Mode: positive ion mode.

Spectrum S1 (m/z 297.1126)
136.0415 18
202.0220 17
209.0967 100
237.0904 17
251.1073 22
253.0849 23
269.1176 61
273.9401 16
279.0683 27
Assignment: Main product ions: 269.1176 C17H17O3+, 251.1073 C17H15O2+, 209.0967 C15H13O+. Composition C18H17O4+; not identified further. (p = 0.99). RT = 2.5 min.
Structure candidates, most likely first: Bermoprofen, Cc1ccc2c(c1)CC(=O)c1cc(C(C)C(=O)O)ccc1O2 as [M+H]+ 0.16; Apteniol a, O=C(O)CCc1ccc(Oc2ccc(CCC(=O)O)cc2)cc1 as [M+H-H2O]+ 0.03; other 0.81

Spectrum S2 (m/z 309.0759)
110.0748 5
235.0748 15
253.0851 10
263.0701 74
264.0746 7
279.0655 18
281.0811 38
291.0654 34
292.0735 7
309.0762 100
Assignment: Fragments: 291.0654 C18H11O4+, 281.0811 C17H13O4+, 279.0655 C17H11O4+, 263.0701 C17H11O3+. Composition C18H13O5+; not identified further. (p = 1.00). RT = 2.6 min

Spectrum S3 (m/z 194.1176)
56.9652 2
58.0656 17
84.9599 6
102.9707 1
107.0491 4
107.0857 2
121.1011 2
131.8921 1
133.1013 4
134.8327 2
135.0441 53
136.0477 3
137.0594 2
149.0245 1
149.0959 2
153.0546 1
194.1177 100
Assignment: Fragment formulas: 135.0441 C8H7O2+, 58.0656 C3H8N+. Composition C11H16NO2+; not identified further. (p = 1.00). RT = 2.6 min.
Structure candidates for C11H16NO2 [M]+, most likely first: (4-carboxyphenyl)methyl-trimethylazanium, C[N+](C)(C)Cc1ccc(C(=O)O)cc1 0.32; (3-carboxyphenyl)methyl-trimethylazanium, C[N+](C)(C)Cc1cccc(C(=O)O)c1 0.05; other 0.63

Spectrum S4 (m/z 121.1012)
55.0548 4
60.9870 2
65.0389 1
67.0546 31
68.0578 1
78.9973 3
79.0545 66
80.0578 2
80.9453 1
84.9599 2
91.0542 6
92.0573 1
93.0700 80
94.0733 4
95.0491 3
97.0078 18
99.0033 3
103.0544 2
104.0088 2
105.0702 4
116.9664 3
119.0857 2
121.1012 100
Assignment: Fragments: 93.0700 C7H9+, 91.0542 C7H7+, 79.0545 C6H7+, 67.0546 C5H7+. Composition C9H13+; not identified further. (p = 1.00). RT = 2.6 min

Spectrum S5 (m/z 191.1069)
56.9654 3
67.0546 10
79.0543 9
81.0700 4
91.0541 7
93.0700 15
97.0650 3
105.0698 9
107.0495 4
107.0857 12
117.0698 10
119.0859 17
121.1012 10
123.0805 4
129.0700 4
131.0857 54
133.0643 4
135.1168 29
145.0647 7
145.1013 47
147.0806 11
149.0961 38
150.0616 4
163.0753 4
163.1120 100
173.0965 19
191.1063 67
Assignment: Peaks explained: 173.0965 C12H13O+, 163.1120 C11H15O+, 149.0961 C10H13O+, 145.1013 C11H13+, 135.1168 C10H15+, 131.0857 C10H11+. Composition C12H15O2+; not identified further. (p = 1.00). RT = 2.6 min

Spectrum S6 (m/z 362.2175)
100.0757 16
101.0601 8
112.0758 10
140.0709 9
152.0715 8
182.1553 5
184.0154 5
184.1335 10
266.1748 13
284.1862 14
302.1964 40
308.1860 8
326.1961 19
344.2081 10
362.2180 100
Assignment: Main product ions: 326.1961 C17H28NO5+, 302.1964 C15H28NO5+, 284.1862 C15H26NO4+, 266.1748 C15H24NO3+, 184.1335 C10H18NO2+, 100.0757 C5H10NO+. Ion C17H32NO7+, likely [M+H]+ of C17H31NO7; structure open. (p = 0.95). RT = 2.6 min

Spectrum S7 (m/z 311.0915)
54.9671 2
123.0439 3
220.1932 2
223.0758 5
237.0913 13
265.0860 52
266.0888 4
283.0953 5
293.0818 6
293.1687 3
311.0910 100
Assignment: Assigned ions: 265.0860 C17H13O3+, 237.0913 C16H13O2+. Ion C18H15O5+, likely [M+H]+ of C18H14O5; structure open. (p = 0.81). RT = 2.8 min

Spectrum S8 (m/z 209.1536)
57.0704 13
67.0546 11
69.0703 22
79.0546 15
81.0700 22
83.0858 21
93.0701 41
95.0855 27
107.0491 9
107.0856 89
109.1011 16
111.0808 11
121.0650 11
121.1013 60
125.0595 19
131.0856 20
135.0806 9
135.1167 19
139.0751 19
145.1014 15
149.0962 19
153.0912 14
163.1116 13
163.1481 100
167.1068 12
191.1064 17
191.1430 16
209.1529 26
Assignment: Fragment formulas: 163.1481 C12H19+, 107.0856 C8H11+. Composition C13H21O2+; not identified further. (p = 1.00). RT = 2.8 min

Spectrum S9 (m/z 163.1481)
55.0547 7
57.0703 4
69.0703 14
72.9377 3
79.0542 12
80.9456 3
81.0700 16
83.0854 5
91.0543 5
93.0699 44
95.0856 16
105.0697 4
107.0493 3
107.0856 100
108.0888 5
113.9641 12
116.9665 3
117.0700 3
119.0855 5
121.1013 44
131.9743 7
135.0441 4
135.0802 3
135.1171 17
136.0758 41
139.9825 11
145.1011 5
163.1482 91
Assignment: Assigned ions: 135.1171 C10H15+, 121.1013 C9H13+, 107.0856 C8H11+, 95.0856 C7H11+, 93.0699 C7H9+, 81.0700 C6H9+. Composition C12H19+; not identified further. (p = 0.99). RT = 2.8 min

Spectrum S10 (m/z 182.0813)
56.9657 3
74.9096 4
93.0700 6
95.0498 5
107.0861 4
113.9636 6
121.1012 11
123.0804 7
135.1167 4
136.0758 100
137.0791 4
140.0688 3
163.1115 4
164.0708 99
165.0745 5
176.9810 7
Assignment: Main product ions: 164.0708 C9H10NO2+, 136.0758 C8H10NO+. Ion C9H12NO3+, likely [M+H]+ of C9H11NO3; structure open. (p = 0.95). RT = 2.8 min

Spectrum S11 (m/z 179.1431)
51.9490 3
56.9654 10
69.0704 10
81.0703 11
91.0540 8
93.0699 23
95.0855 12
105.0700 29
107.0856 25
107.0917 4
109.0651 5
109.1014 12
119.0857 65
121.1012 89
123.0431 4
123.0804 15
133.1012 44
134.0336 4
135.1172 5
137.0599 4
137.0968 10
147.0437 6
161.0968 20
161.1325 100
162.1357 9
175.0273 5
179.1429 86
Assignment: Composition C12H19O+; not identified further. (p = 1.00). RT = 2.9 min

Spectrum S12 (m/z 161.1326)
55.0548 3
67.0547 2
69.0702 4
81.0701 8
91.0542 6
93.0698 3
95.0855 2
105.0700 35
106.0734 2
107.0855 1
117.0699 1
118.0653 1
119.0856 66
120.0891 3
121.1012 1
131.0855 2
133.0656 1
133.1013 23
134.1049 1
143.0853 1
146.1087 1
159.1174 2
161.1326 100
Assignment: Peaks explained: 133.1013 C10H13+, 119.0856 C9H11+, 105.0700 C8H9+. Composition C12H17+; not identified further. (p = 0.99). RT = 2.9 min

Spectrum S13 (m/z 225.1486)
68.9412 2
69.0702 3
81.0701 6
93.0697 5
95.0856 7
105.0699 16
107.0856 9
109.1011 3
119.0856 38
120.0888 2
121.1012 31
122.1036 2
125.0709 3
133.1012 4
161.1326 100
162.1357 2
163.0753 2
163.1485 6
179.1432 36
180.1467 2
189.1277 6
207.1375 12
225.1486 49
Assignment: Main product ions: 161.1326 C12H17+, 119.0856 C9H11+. Ion C13H21O3+, likely [M+H]+ of C13H20O3; structure open. (p = 0.93). RT = 2.9 min

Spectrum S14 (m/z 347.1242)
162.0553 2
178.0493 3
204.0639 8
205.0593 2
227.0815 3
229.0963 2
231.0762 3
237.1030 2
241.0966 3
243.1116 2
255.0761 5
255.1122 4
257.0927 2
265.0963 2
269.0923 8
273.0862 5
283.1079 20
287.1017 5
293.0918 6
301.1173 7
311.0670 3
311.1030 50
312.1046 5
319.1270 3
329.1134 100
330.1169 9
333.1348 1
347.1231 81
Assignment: Fragment formulas: 329.1134 C17H17N2O5+, 311.1030 C17H15N2O4+, 283.1079 C16H15N2O3+, 269.0923 C15H13N2O3+. Ion C17H19N2O6+, likely [M+H]+ of C17H18N2O6; structure open. (p = 0.90). RT = 3.1 min.
Structure candidates for C17H18N2O6 [M+H]+, most likely first: O=Cc1cc(CCC(=O)O)c(Cc2[nH]c(C=O)cc2CCC(=O)O)[nH]1 0.21; other 0.79

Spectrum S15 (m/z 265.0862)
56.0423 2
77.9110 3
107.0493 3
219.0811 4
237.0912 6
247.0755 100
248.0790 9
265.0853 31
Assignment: Main product ions: 247.0755 C17H11O2+, 237.0912 C16H13O2+, 219.0811 C16H11O+. Composition C17H13O3+; not identified further. (p = 1.00). RT = 3.1 min

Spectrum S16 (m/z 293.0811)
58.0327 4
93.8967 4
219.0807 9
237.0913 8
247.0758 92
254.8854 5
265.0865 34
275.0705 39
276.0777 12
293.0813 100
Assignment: Peaks explained: 275.0705 C18H11O3+, 265.0865 C17H13O3+, 247.0758 C17H11O2+. Composition C18H13O4+; not identified further. (p = 1.00). RT = 3.1 min

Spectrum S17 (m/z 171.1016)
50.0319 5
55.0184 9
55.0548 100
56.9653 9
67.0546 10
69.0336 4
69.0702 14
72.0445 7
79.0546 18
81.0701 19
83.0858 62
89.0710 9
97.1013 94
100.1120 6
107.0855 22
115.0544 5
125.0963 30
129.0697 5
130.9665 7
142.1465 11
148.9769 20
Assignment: Fragment formulas: 125.0963 C8H13O+, 107.0855 C8H11+, 97.1013 C7H13+, 83.0858 C6H11+, 81.0701 C6H9+, 55.0548 C4H7+. Composition C9H15O3+; not identified further. Likely class: Lactones. (p = 1.00). RT = 3.2 min

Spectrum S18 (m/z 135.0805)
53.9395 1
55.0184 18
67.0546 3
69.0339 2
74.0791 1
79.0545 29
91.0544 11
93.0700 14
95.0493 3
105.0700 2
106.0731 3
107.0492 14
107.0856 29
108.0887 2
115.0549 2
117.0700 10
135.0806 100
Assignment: Peaks explained: 107.0856 C8H11+, 107.0492 C7H7O+, 93.0700 C7H9+, 91.0544 C7H7+, 79.0545 C6H7+, 55.0184 C3H3O+. Composition C9H11O+; not identified further. (p = 1.00). RT = 3.2 min

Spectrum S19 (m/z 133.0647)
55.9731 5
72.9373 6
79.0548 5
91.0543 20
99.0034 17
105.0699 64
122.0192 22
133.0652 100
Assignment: Fragment formulas: 105.0699 C8H9+, 91.0543 C7H7+. Composition C9H9O+; not identified further. (p = 1.00). RT = 3.3 min

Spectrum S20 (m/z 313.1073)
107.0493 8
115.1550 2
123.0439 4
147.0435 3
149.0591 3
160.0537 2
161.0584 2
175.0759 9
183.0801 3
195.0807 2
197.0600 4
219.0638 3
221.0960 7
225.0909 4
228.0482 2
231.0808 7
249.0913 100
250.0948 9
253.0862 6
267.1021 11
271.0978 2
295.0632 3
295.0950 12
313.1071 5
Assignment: Peaks explained: 267.1021 C17H15O3+, 249.0913 C17H13O2+, 175.0759 C11H11O2+, 107.0493 C7H7O+. Composition C18H17O5+; not identified further. (p = 1.00). RT = 3.3 min

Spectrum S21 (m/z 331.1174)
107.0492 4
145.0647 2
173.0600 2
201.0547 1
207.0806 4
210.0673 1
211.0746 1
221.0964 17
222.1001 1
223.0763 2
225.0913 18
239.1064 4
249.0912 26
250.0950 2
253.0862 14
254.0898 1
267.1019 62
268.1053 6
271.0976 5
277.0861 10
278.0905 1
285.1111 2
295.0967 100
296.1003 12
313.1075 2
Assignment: Fragment formulas: 295.0967 C18H15O4+, 267.1019 C17H15O3+, 249.0912 C17H13O2+. Ion C18H19O6+, likely [M+H]+ of C18H18O6; structure open. (p = 0.91). RT = 3.4 min.
Structure candidates for C18H18O6 [M+H]+, most likely first: O=C(O)CCc1ccc(O)c(-c2cc(CCC(=O)O)ccc2O)c1 0.26; O=C(O)CCc1ccc(Oc2cc(CCC(=O)O)ccc2O)cc1 0.08; other 0.66

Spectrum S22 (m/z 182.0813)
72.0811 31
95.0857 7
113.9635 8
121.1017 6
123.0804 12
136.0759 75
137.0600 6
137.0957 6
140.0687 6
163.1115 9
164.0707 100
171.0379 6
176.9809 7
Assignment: Main product ions: 164.0707 C9H10NO2+, 136.0759 C8H10NO+. Ion C9H12NO3+, likely [M+H]+ of C9H11NO3; structure open. (p = 0.83). RT = 3.4 min.
Structure candidates for C9H11NO3 [M+H]+, most likely first: Tyrosine, NC(Cc1ccc(O)cc1)C(=O)O 0.13; other 0.87

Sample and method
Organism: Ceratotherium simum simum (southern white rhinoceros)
MS platform: Q Exactive
Preparation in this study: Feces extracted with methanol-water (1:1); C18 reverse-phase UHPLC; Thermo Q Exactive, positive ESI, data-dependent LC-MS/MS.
Sample metadata: health: healthy; method: C18 reverse phase, positive ESI, Q Exactive; sex: female; material: feces; extract: methanol-water (1:1)
Study: SD Zoo - Rhino fecal samples 2019
